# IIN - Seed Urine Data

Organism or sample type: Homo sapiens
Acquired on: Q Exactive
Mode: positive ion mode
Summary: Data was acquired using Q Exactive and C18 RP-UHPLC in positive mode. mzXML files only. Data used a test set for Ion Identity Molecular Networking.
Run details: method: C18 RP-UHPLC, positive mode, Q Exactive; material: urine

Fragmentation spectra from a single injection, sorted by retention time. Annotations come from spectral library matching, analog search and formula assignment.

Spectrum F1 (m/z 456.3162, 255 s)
VS, 50-100% at m/z 131.070 [C6H11O3+]	59.050 [C3H7O+].
M, 5-20% at m/z 103.075 [C5H11O2+]	117.091 [C6H13O2+].
W, 0-5% at m/z 281.172	189.112.
-> Likely formula C21H42O9 ([M+NH4]+, ion C21H46NO9+). Class: Organooxygen compounds. (p = 0.99).
Candidates for C21H42O9 [M+NH4]+, with the chance of each: CC(O)COC(C)COC(C)COC(C)COC(C)COC(C)COC(C)C(=O)O (in silico) 0.15; CC(O)COC(C)COC(C)COC(C)COC(C)COC(C)COCCC(=O)O 0.05; other 0.80

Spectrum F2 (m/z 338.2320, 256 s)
VS, 50-100% at m/z 85.028 [C4H5O2+]	338.232 [precursor].
M, 5-20% at m/z 279.159 [C16H23O4+ (C3H9N lost)]	149.133 [C11H17+]	60.081 [C3H10N+]	79.054 [C6H7+]	93.070 [C7H9+]	177.127 [C12H17O+].
W, 0-5% at m/z 135.117 [C10H15+]	107.086 [C8H11+]	159.117	81.070	157.049	144.102.
-> Fragments are those of a acylcarnitine. Mass fits CAR 12:3, C19H31NO4, as [M+H]+. Double-bond position and branching are not determined.

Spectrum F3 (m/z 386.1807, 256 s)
VS, 50-100% at m/z 147.117 [C11H15+].
S, 20-50% at m/z 105.070 [C8H9+]	91.054 [C7H7+]	119.085 [C9H11+]	85.028 [C4H5O2+].
M, 5-20% at m/z 93.070 [C7H9+]	175.112 [C12H15O+]	107.085 [C8H11+]	81.070 [C6H9+]	79.054 [C6H7+]	193.122 [C12H17O2+]	67.055 [C5H7+]	133.101 [C10H13+]	131.085 [C10H11+]	137.060 [C8H9O2+]	123.044 [C7H7O2+]	69.070 [C5H9+].
W, 0-5% at m/z 148.120	145.101 [C11H13+]	121.101 [C9H13+]	95.086 [C7H11+]	165.127.
-> Likely formula C18H24O8 ([M+NH4]+, ion C18H28NO8+). Class: Organooxygen compounds. (p = 0.98)

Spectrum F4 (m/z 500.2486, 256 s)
VS, 50-100% at m/z 151.075 [C9H11O2+]	289.179 [C18H25O3+].
S, 20-50% at m/z 191.107 [C12H15O2+]	163.075 [C10H11O2+].
M, 5-20% at m/z 141.018 [C6H5O4+]	175.075 [C11H11O2+]	307.190 [C18H27O4+]	271.169 [C18H23O2+]	217.086 [C13H13O3+].
W, 0-5% at m/z 290.182	291.086	177.091 [C11H13O2+]	162.112	85.028	247.096	152.079	151.111.
-> Likely formula C24H34O10 ([M+NH4]+, ion C24H38NO10+). (p = 0.99)

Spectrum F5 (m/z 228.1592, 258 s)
VS, 50-100% at m/z 140.143 [C9H18N+ (C3H4O3 lost)]	123.117 [C9H15+].
S, 20-50% at m/z 81.070 [C6H9+]	186.149 [C10H20NO2+ (C2H2O lost)]	182.154 [C11H20NO+ (CH2O2 lost)].
M, 5-20% at m/z 67.055 [C5H7+]	60.045 [C2H6NO+]	151.112	163.003	114.066.
W, 0-5% at m/z 133.101	61.040	158.988	84.960	141.147	86.096	135.117	55.055 [C4H7+].
-> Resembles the [M+H]+ spectrum of 1-acetamido-4-methylcyclohexane-1-carboxylic acid (CC(=O)NC1(C(=O)O)CCC(C)CC1, m/z 200.1281); the precursor differs by +C2H4. So [M+H]+ of C12H21NO3. The formula is firmer than the structure.

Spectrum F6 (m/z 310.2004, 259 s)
VS, 50-100% at m/z 85.028 [C4H5O2+].
S, 20-50% at m/z 310.201 [precursor].
M, 5-20% at m/z 93.070 [C7H9+]	121.101 [C9H13+]	81.070 [C6H9+]	251.128 [C14H19O4+ (C3H9N lost)]	107.086 [C8H11+]	149.096 [C10H13O+]	79.055 [C6H7+].
W, 0-5% at m/z 60.081	273.184	131.086	133.101	67.055	119.085	105.070	291.196.
-> [M+H]+ of CAR 10:3, C17H27NO4 (rule-based lipid annotation). The chain is known only by its carbons and double bonds.

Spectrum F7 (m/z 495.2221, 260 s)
VS, 50-100% at m/z 165.091 [C10H13O2+].
S, 20-50% at m/z 301.179 [C19H25O3+]	319.189	283.168 [C19H23O2+]	203.106 [C13H15O2+].
M, 5-20% at m/z 149.096 [C10H13O+]	177.091 [C11H13O2+]	189.091 [C12H13O2+]	125.096 [C8H13O+]	273.148 [C17H21O3+]	137.096 [C9H13O+]	85.029 [C4H5O2+]	166.094.
W, 0-5% at m/z 255.174 [C18H23O+]	109.101 [C8H13+]	93.070	273.184.
-> Ion formula C25H35O10+; adduct and structure open. (p = 0.94)

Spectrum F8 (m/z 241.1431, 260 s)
VS, 50-100% at m/z 121.101 [C9H13+]	93.070 [C7H9+]	95.085 [C7H11+]	159.117 [C12H15+ (CH6O4 lost)]	205.122 [C13H17O2+ (2 H2O lost)]	107.085 [C8H11+].
S, 20-50% at m/z 81.070 [C6H9+]	177.163	135.117 [C10H15+]	177.128 [C12H17O+ (CH2O2 + H2O lost)]	67.055 [C5H7+]	69.070 [C5H9+]	109.101 [C8H13+]	187.148	163.148 [C12H19+ (CH2O4 lost)]	223.169	79.054 [C6H7+]	205.159	145.101 [C11H13+ (C2H8O4 lost)]	55.055 [C4H7+]	131.085 [C10H11+]	87.044 [C4H7O2+].
-> Likely formula C13H20O4 ([M+H]+, ion C13H21O4+). (p = 0.84)

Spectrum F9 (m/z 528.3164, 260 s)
VS, 50-100% at m/z 299.236 [C21H31O+]	281.226 [C21H29+].
S, 20-50% at m/z 317.248 [C21H33O2+]	141.018 [C6H5O4+].
M, 5-20% at m/z 335.258 [C21H35O3+]	255.210 [C19H27+]	253.195 [C19H25+]	300.240	282.228	81.070 [C6H9+]	161.133 [C12H17+]	133.101 [C10H13+]	147.116 [C11H15+]	95.086 [C7H11+]	159.116 [C12H15+]	145.101 [C11H13+]	85.065 [C5H9O+]	111.080 [C7H11O+]	135.117 [C10H15+]	199.148 [C15H19+]	151.112 [C10H15O+]	109.101 [C8H13+].
-> Likely formula C27H42O9 ([M+NH4]+, ion C27H46NO9+). Class: Steroids and steroid derivatives. (p = 0.99)

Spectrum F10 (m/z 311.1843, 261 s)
VS, 50-100% at m/z 85.028 [C4H5O2+].
S, 20-50% at m/z 253.143 [C14H21O4+ (C3H6O lost)].
M, 5-20% at m/z 81.070 [C6H9+]	151.112 [C10H15O+]	169.122 [C10H17O2+]	95.086 [C7H11+]	275.165 [C17H23O3+ (2 H2O lost)]	123.117 [C9H15+]	121.101 [C9H13+]	311.185 [precursor]	257.154 [C17H21O2+ (3 H2O lost)]	93.070 [C7H9+]	133.101 [C10H13+]	177.066	109.101 [C8H13+]	67.055 [C5H7+].
W, 0-5% at m/z 60.081	107.086	95.049	69.070.
-> Ion formula C17H27O5+; adduct and structure open. This ion alone may not settle the call. (p = 0.90)

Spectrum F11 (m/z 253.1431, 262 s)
VS, 50-100% at m/z 217.122 [C14H17O2+ (2 H2O lost)]	207.138 [C13H19O2+ (CH2O2 lost)]	235.133 [C14H19O3+ (H2O lost)]	189.128 [C13H17O+ (CH2O2 + H2O lost)].
S, 20-50% at m/z 211.107	171.117 [C13H15+ (CH6O4 lost)]	175.112 [C12H15O+ (C2H6O3 lost)]	147.117 [C11H15+]	157.101 [C12H13+ (C2H8O4 lost)]	81.070 [C6H9+]	119.085 [C9H11+]	109.065 [C7H9O+]	95.086 [C7H11+]	161.133 [C12H17+ (C2H4O4 lost)]	135.081 [C9H11O+].
M, 5-20% at m/z 93.070 [C7H9+]	193.123 [C12H17O2+ (C2H4O2 lost)]	83.022	207.174	69.070 [C5H9+]	193.086 [C11H13O3+ (C3H8O lost)]	253.142 [precursor].
-> Ion formula C14H21O4+; adduct and structure open. (p = 1.00) May be an in-source fragment of F10.

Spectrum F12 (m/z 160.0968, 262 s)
VS, 50-100% at m/z 100.076 [C5H10NO+ (C2H4O2 lost)]	132.969	57.070 [C4H9+]	142.086 [C7H12NO2+ (H2O lost)].
S, 20-50% at m/z 150.980	76.039 [C2H6NO2+ (C5H8O lost)]	72.081 [C4H10N+ (C3H4O3 lost)]	98.060 [C5H8NO+ (C2H6O2 lost)]	160.097 [precursor]	114.091 [C6H12NO+ (CH2O2 lost)]	85.065 [C5H9O+ (C2H5NO2 lost)]	61.040	135.007.
M, 5-20% at m/z 113.964	114.128	116.974	117.070	68.050 [C4H6N+ (C3H8O3 lost)]	72.937	86.060 [C4H8NO+ (C3H6O2 lost)]	131.974	71.049 [C4H7O+ (C3H7NO2 lost)].
-> Likely formula C7H13NO3 ([M+H]+, ion C7H14NO3+). (p = 0.99).
Candidates for C7H13NO3 [M+H]+, with the chance of each: Gly-C5:0, CCCCC(=O)NCC(=O)O 0.07; Isovalerylglycine, CC(C)CC(=O)NCC(=O)O 0.04; 2-methylbutyrylglycine, CCC(C)C(=O)NCC(=O)O 0.03; other 0.86

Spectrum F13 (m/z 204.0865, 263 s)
VS, 50-100% at m/z 138.055 [C7H8NO2+ (CH6O3 lost)].
S, 20-50% at m/z 163.003	144.065 [C6H10NO3+ (C2H4O2 lost)]	126.055 [C6H8NO2+ (C2H6O3 lost)].
M, 5-20% at m/z 84.960	168.065 [C8H10NO3+ (2 H2O lost)]	60.045 [C2H6NO+]	84.044 [C4H6NO+]	98.060 [C5H8NO+]	96.044 [C5H6NO+]	135.007	116.997	144.992.
W, 0-5% at m/z 98.987	102.970	204.086 [precursor]	186.076 [C8H12NO4+ (H2O lost)]	97.028 [C5H5O2+]	181.013	109.028.
-> Ion formula C8H14NO5+; adduct and structure open. Class: Organooxygen compounds. (p = 1.00)

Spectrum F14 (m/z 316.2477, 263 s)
VS, 50-100% at m/z 85.028 [C4H5O2+].
S, 20-50% at m/z 316.248 [precursor].
M, 5-20% at m/z 257.174 [C14H25O4+ (C3H9N lost)]	60.081 [C3H10N+]	137.132.
W, 0-5% at m/z 71.086 [C5H11+].
-> [M+H]+ of CAR 10:0, C17H33NO4; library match, given at the level the spectrum supports. (acylcarnitine)

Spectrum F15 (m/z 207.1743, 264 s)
VS, 50-100% at m/z 189.164 [C14H21+ (H2O lost)]	207.174 [precursor]	84.960.
S, 20-50% at m/z 133.101 [C10H13+ (C4H10O lost)]	143.997	119.085 [C9H11+ (C5H12O lost)]	147.117 [C11H15+ (C3H8O lost)]	95.086 [C7H11+]	81.070 [C6H9+]	109.101 [C8H13+ (C6H10O lost)]	107.086 [C8H11+]	67.054 [C5H7+]	123.117 [C9H15+ (C5H8O lost)]	93.070 [C7H9+].
M, 5-20% at m/z 190.107	121.101 [C9H13+ (C5H10O lost)]	91.054 [C7H7+]	105.070 [C8H9+]	163.148 [C12H19+ (C2H4O lost)]	102.970	161.132 [C12H17+ (C2H6O lost)]	85.065 [C5H9O+].
-> Ion formula C14H23O+; adduct and structure open. Possibly formed in the source. (p = 1.00)

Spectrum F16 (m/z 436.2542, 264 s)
VS, 50-100% at m/z 207.174 [C14H23O+]	189.164 [C14H21+].
S, 20-50% at m/z 225.185 [C14H25O2+]	97.101 [C7H13+]	133.101 [C10H13+]	109.101 [C8H13+]	95.085 [C7H11+]	69.070 [C5H9+]	123.117 [C9H15+].
M, 5-20% at m/z 81.070 [C6H9+]	83.086 [C6H11+]	141.018 [C6H5O4+]	119.085 [C9H11+]	165.164 [C12H21+]	147.117 [C11H15+]	111.117 [C8H15+]	107.085 [C8H11+]	151.112 [C10H15O+]	161.132 [C12H17+]	137.096 [C9H13O+]	121.101 [C9H13+]	163.148 [C12H19+].
-> Likely formula C20H34O9 ([M+NH4]+, ion C20H38NO9+). (p = 0.95)

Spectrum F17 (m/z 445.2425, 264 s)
VS, 50-100% at m/z 251.200 [C16H27O2+]	81.070 [C6H9+]	83.086 [C6H11+]	121.101 [C9H13+]	109.101 [C8H13+]	95.086 [C7H11+]	67.055 [C5H7+]	135.117 [C10H15+].
S, 20-50% at m/z 123.117 [C9H15+]	107.085 [C8H11+]	69.070 [C5H9+]	233.191 [C16H25O+]	175.096 [C8H15O4+]	215.179 [C16H23+]	93.070 [C7H9+]	145.101 [C11H13+]	111.080 [C7H11O+]	147.117 [C11H15+]	205.014	205.195 [C15H25+]	133.101 [C10H13+]	79.054 [C6H7+].
-> Ion formula C22H37O9+; adduct and structure open. (p = 0.96)

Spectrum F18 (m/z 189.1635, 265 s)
VS, 50-100% at m/z 189.164 [precursor]	133.101 [C10H13+ (C4H8 lost)].
S, 20-50% at m/z 147.025	119.086 [C9H11+ (C5H10 lost)]	147.117 [C11H15+ (C3H6 lost)]	95.086 [C7H11+ (C7H10 lost)].
M, 5-20% at m/z 105.070 [C8H9+ (C6H12 lost)]	91.054 [C7H7+ (C7H14 lost)]	130.050	81.070 [C6H9+]	107.085 [C8H11+ (C6H10 lost)]	88.953	161.133 [C12H17+ (C2H4 lost)]	133.029	165.036	61.040	93.070 [C7H9+ (C7H12 lost)]	79.054 [C6H7+]	129.054	128.070.
W, 0-5% at m/z 125.096	148.026.
-> Ion formula C14H21+; adduct and structure open. Possibly formed in the source. (p = 0.99)

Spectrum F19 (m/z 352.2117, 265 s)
VS, 50-100% at m/z 85.028 [C4H5O2+]	191.107 [C12H15O2+].
S, 20-50% at m/z 293.137 [C16H21O5+ (C3H9N lost)]	352.212 [precursor]	209.117 [C12H17O3+].
M, 5-20% at m/z 189.091 [C12H13O2+]	122.027.
W, 0-5% at m/z 86.032	133.028	60.081	294.142	81.070	192.109.
-> Ion formula C19H30NO5+; adduct and structure open. (p = 0.98)

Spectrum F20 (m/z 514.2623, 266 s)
VS, 50-100% at m/z 165.091 [C10H13O2+].
M, 5-20% at m/z 303.195 [C19H27O3+]	155.143 [C10H19O+]	141.018 [C6H5O4+]	137.132 [C10H17+]	81.070 [C6H9+]	279.129	166.094.
W, 0-5% at m/z 321.206 [C19H29O4+]	95.086 [C7H11+]	297.139	149.097 [C10H13O+]	161.133	114.066	109.101	67.054	197.224.
-> Likely formula C25H36O10 ([M+NH4]+, ion C25H40NO10+). Class: Organooxygen compounds. (p = 0.94).
Candidates for C25H36O10 [M+NH4]+, with the chance of each: alpha-CMBHC glucuronide, Cc1c(C)c2c(c(C)c1OC1OC(C(=O)O)C(O)C(O)C1O)CCC(C)(CCCC(C)C(=O)O)O2 0.16; other 0.84

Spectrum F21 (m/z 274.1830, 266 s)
VS, 50-100% at m/z 169.104 [C10H17S+]	229.126 [C12H21O2S+ (C2H7N lost)]	257.157 [C14H25O2S+ (NH3 lost)]	69.070 [C5H9+].
S, 20-50% at m/z 95.085 [C7H11+]	81.070 [C6H9+]	211.115 [C12H19OS+ (C2H9NO lost)]	145.032 [C6H9O2S+]	161.132 [C12H17+]	127.021 [C6H7OS+]	137.132 [C10H17+].
M, 5-20% at m/z 119.085 [C9H11+]	183.120 [C11H19S+ (C3H9NO2 lost)]	135.117 [C10H15+]	61.011 [C2H5S+]	85.011 [C4H5S+]	83.086 [C6H11+]	133.101 [C10H13+]	55.055 [C4H7+]	179.143 [C12H19O+ (C2H9NOS lost)]	67.055 [C5H7+]	109.101 [C8H13+].
-> Ion formula C14H28NO2S+; adduct and structure open. (p = 0.93)

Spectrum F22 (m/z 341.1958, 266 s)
VS, 50-100% at m/z 305.174 [C18H25O4+ (2 H2O lost)]	85.028 [C4H5O2+]	287.164 [C18H23O3+ (3 H2O lost)].
S, 20-50% at m/z 259.169 [C17H23O2+ (CH6O4 lost)]	269.152 [C18H21O2+ (H8O4 lost)]	277.180 [C17H25O3+ (CH2O2 + H2O lost)]	241.159 [C17H21O+]	81.070 [C6H9+]	91.054 [C7H7+]	203.107.
M, 5-20% at m/z 95.085 [C7H11+]	223.148 [C17H19+]	93.070 [C7H9+]	161.133 [C12H17+]	119.085 [C9H11+]	147.080 [C10H11O+]	131.086 [C10H11+]	323.185 [C18H27O5+ (H2O lost)]	221.117 [C13H17O3+]	145.102 [C11H13+]	135.080 [C9H11O+]	121.101 [C9H13+].
-> Ion formula C18H29O6+; adduct and structure open. (p = 0.99)

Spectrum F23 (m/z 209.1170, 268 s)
VS, 50-100% at m/z 209.117 [precursor]	153.055 [C8H9O3+ (C4H8 lost)].
S, 20-50% at m/z 139.039 [C7H7O3+ (C5H10 lost)].
M, 5-20% at m/z 135.044 [C8H7O2+ (C4H10O lost)]	57.070 [C4H9+].
W, 0-5% at m/z 84.960	191.106 [C12H15O2+ (H2O lost)]	121.028 [C7H5O2+ (C5H12O lost)]	143.997	190.108	154.058	85.065	79.054.
-> Ion formula C12H17O3+; adduct and structure open. (p = 1.00)

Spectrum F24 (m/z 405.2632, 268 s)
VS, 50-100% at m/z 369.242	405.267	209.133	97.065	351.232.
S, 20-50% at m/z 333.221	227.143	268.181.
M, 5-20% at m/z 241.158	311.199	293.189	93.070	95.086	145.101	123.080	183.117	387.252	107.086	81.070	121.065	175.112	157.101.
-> Unassigned.

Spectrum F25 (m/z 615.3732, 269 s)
VS, 50-100% at m/z 385.310 [C26H41O2+].
S, 20-50% at m/z 129.091 [C7H13O2+]	403.320 [C26H43O3+]	367.300	349.289.
M, 5-20% at m/z 95.085 [C7H11+]	323.272	386.313	213.164 [C16H21+]	159.117 [C12H15+]	253.195 [C19H25+]	81.070 [C6H9+]	145.101 [C11H13+]	113.096 [C7H13O+]	171.116 [C13H15+]	141.019 [C6H5O4+]	135.117 [C10H15+]	239.180 [C18H23+]	215.179 [C16H23+].
W, 0-5% at m/z 161.133 [C12H17+]	104.070	67.054 [C5H7+].
-> Likely formula C32H54O11 ([M+H]+, ion C32H55O11+). Class: Steroids and steroid derivatives. (p = 0.93)
